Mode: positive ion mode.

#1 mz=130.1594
strong (>30%): 88.1131 [C5H14N+] 130.1593 [precursor]
weak (<5%): 74.0987
ID: The ion is C8H20N+. Eluted at 2.2 min.

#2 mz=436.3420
strong (>30%): 149.0231 [C8H5O3+] 391.2867 [C24H39O4+] 436.3430 [precursor]
medium (5-30%): 167.0328 [C8H7O4+] 261.1521 279.1592 [C16H23O4+] 353.1630
ID: Likely formula C26H42O4 ([M+NH4]+, ion C26H46NO4+). Class: Benzene and substituted derivatives. Eluted at 3.5 min.

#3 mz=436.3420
strong (>30%): 149.0233 [C8H5O3+] 391.2867 [C24H39O4+] 436.3425 [precursor]
medium (5-30%): 167.0306 271.9792 279.1608 [C16H23O4+]
weak (<5%): 261.1567 281.1558
ID: Likely formula C26H42O4 ([M+NH4]+, ion C26H46NO4+). Class: Benzene and substituted derivatives. Eluted at 4.1 min.

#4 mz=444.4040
strong (>30%): 185.1171 [C10H17O3+] 315.2508 [C18H35O4+] 427.3800 [C26H51O4+]
medium (5-30%): 139.1134 [C9H15O+] 203.1310 297.2364 385.1940 399.2513 444.4006 [precursor]
weak (<5%): 121.1011 [C9H13+] 297.2296 427.2887
ID: The ion is C26H54NO4+. Class: Fatty Acyls. Eluted at 5.5 min.

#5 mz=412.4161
strong (>30%): 412.4144 [precursor]
medium (5-30%): 100.1122 [C6H14N+] 212.2368 [C14H30N+] 227.2001 [C14H27O2+] 230.2475 [C14H32NO+]
weak (<5%): 88.1131 [C5H14N+] 325.2853
ID: Likely formula C26H53NO2 ([M+H]+, ion C26H54NO2+). Class: Fatty Acyls. Eluted at 5.6 min.
Candidates for C26H53NO2 [M+H]+, with the chance of each: 0.18 N-dodecyl-N-(2-hydroxyethyl)dodecanamide, CCCCCCCCCCCCN(CCO)C(=O)CCCCCCCCCCC; 0.05 CCCCCCCCCCCCNCCOC(=O)CCCCCCCCCCC (in silico); 0.77 other

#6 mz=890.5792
strong (>30%): 613.5198 [C40H69O4+]
medium (5-30%): 327.2899 [C20H39O3+] 873.5468 [C46H82O13P+] 890.5773 [precursor]
ID: Likely formula C46H81O13P ([M+NH4]+, ion C46H85NO13P+). Eluted at 5.6 min.

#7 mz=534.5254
strong (>30%): 264.2689 [C18H34N+] 534.5262 [precursor]
medium (5-30%): 252.2674 [C17H34N+] 282.2778 [C18H36NO+] 516.5182 [C35H66NO+]
ID: The ion is C35H68NO2+. Class: Sphingolipids. Eluted at 7.0 min.

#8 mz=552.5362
strong (>30%): 264.2692 [C18H34N+] 534.5249 [C35H68NO2+]
medium (5-30%): 252.2683 [C17H34N+] 282.2803 [C18H36NO+] 516.5143 [C35H66NO+] 552.5353 [precursor]
ID: Cer 18:1;O2/17:0, C35H69NO3, [M+H]+; ceramide by its class-specific fragments. Double-bond positions are not determined. Eluted at 7.1 min.

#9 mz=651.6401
strong (>30%): 264.2689 [C18H34N+] 534.5266 [C35H68NO2+] 552.5375 [C35H70NO3+]
medium (5-30%): 282.2755 504.5097 [C34H66NO+] 516.5151 651.6340 [precursor]
weak (<5%): 252.2693 [C17H34N+]
ID: [M+NH4]+ of Cer 41:2;O2, C41H79NO3. Eluted at 7.2 min.

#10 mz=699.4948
strong (>30%): 699.4948 [precursor]
medium (5-30%): 579.5350 [C35H72NaO4+] 601.5177 [C37H70NaO4+]
weak (<5%): 429.2434
ID: Likely formula C37H73O8P ([M+Na]+, ion C37H73NaO8P+). Class: Glycerophospholipids. Eluted at 7.5 min.

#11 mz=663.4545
strong (>30%): 495.2657 [C30H40O4P+] 551.3287 [C34H48O4P+] 607.3912 [C38H56O4P+] 663.4536 [precursor]
medium (5-30%): 439.2041 [C26H32O4P+]
weak (<5%): 327.0792 383.1409 [C22H24O4P+]
ID: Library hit: Tris(2,4-di-tert-butylphenyl)phosphate; C42H63O4P; [M+H]+; CC(C)(C)c1ccc(OP(=O)(Oc2ccc(C(C)(C)C)cc2C(C)(C)C)Oc2ccc(C(C)(C)C)cc2C(C)(C)C)c(C(C)(C)C)c1. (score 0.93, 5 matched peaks). Eluted at 7.6 min.

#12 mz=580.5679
strong (>30%): 264.2684 [C18H34N+] 562.5580 [C37H72NO2+]
medium (5-30%): 252.2716 292.2927 544.5500 [C37H70NO+]
ID: Lipid: Cer 18:1;O2/19:0 (C37H73NO3, [M+H]+). Eluted at 7.7 min.

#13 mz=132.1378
strong (>30%): 86.0975 [C5H12N+] 132.1388 [precursor]
medium (5-30%): 58.0669 115.0890
ID: Likely formula C7H17NO ([M+H]+, ion C7H18NO+). Class: Organonitrogen compounds. Eluted at 7.7 min.

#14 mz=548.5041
strong (>30%): 149.0599 [C9H9O2+] 419.3517 [C27H47O3+] 475.4139 [C31H55O3+] 548.5057 [precursor]
medium (5-30%): 107.0499 [C7H7O+] 163.1118 [C11H15O+] 167.0703 [C9H11O3+] 531.4794 [C35H63O3+]
ID: The ion is C35H66NO3+. Class: Fatty Acyls. Eluted at 8.1 min.

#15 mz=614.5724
strong (>30%): 327.2899 [C20H39O3+] 579.5358 [C37H71O4+]
medium (5-30%): 313.2738 [C19H37O3+] 341.3058 [C21H41O3+] 614.5717 [precursor]
ID: [M+NH4]+ of DG 17:0_17:0, C37H72O5 (rule-based lipid annotation). The spectrum gives chain length, not branching or attachment site. Eluted at 8.4 min.

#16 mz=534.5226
strong (>30%): 516.5147 [C35H66NO+] 534.5255 [precursor]
medium (5-30%): 264.2690 [C18H34N+] 294.2812 [C19H36NO+] 397.0445 439.1296 517.4153
weak (<5%): 282.2795 [C18H36NO+] 331.2130 427.0917 517.2359
ID: Lipid: Cer 18:1;O2/17:0 (C35H69NO3, [M+H-H2O]+). Eluted at 8.4 min.

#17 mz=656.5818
strong (>30%): 309.0440 439.3796 [C27H51O4+] 591.3761 656.5806 [precursor]
medium (5-30%): 281.0118 327.0597 383.3156 [C23H43O4+] 411.3440 [C25H47O4+] 467.4124 [C29H55O4+] 495.4423 [C31H59O4+] 579.3297 621.4000 621.4307 639.4353
ID: The ion is C39H78NO6+. Class: Glycerolipids. Eluted at 8.7 min.

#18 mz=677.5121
strong (>30%): 579.5345 [C37H71O4+]
medium (5-30%): 677.5220
ID: Ion formula probably C39H74KO6+. Eluted at 8.7 min.

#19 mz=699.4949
strong (>30%): 699.4951 [precursor]
medium (5-30%): 579.5357 [C35H72NaO4+] 601.5189 [C37H70NaO4+]
ID: Likely formula C37H73O8P ([M+Na]+, ion C37H73NaO8P+). Class: Glycerophospholipids. Eluted at 9.5 min.

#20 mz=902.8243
strong (>30%): 603.5339 [C39H71O4+] 902.8183 [precursor]
medium (5-30%): 601.5228 [C39H69O4+] 603.5790 605.5548 [C39H73O4+]
ID: Ion formula probably C57H108NO6+. Eluted at 10.6 min.

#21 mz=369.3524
strong (>30%): 369.3529 [precursor]
medium (5-30%): 135.1166 [C10H15+] 147.1170 [C11H15+] 161.1324 [C12H17+]
weak (<5%): 81.0717 95.0871 [C7H11+] 109.1022 [C8H13+] 119.0859 [C9H11+] 133.1016 [C10H13+] 149.1330 [C11H17+] 175.1480 [C13H19+] 215.1801 [C16H23+] 243.2112 [C18H27+] 259.2427 [C19H31+]
ID: The ion is C27H45+. Eluted at 11.1 min.

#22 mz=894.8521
strong (>30%): 579.5362 [C37H71O4+] 607.5672 [C39H75O4+] 894.8500 [precursor]
ID: Likely formula C56H108O6 ([M+NH4]+, ion C56H112NO6+). Eluted at 11.1 min.

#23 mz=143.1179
strong (>30%): 59.0633 84.0816 [C5H10N+] 101.1083 [C5H13N2+] 102.0926 [C5H12NO+] 143.1176 [precursor]
medium (5-30%): 60.0471 83.0010 125.1002
ID: The ion is C7H15N2O+. Eluted at 18.6 min.

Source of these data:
Run type: standard
Material: lipid standards
Method: positive ion mode
Title: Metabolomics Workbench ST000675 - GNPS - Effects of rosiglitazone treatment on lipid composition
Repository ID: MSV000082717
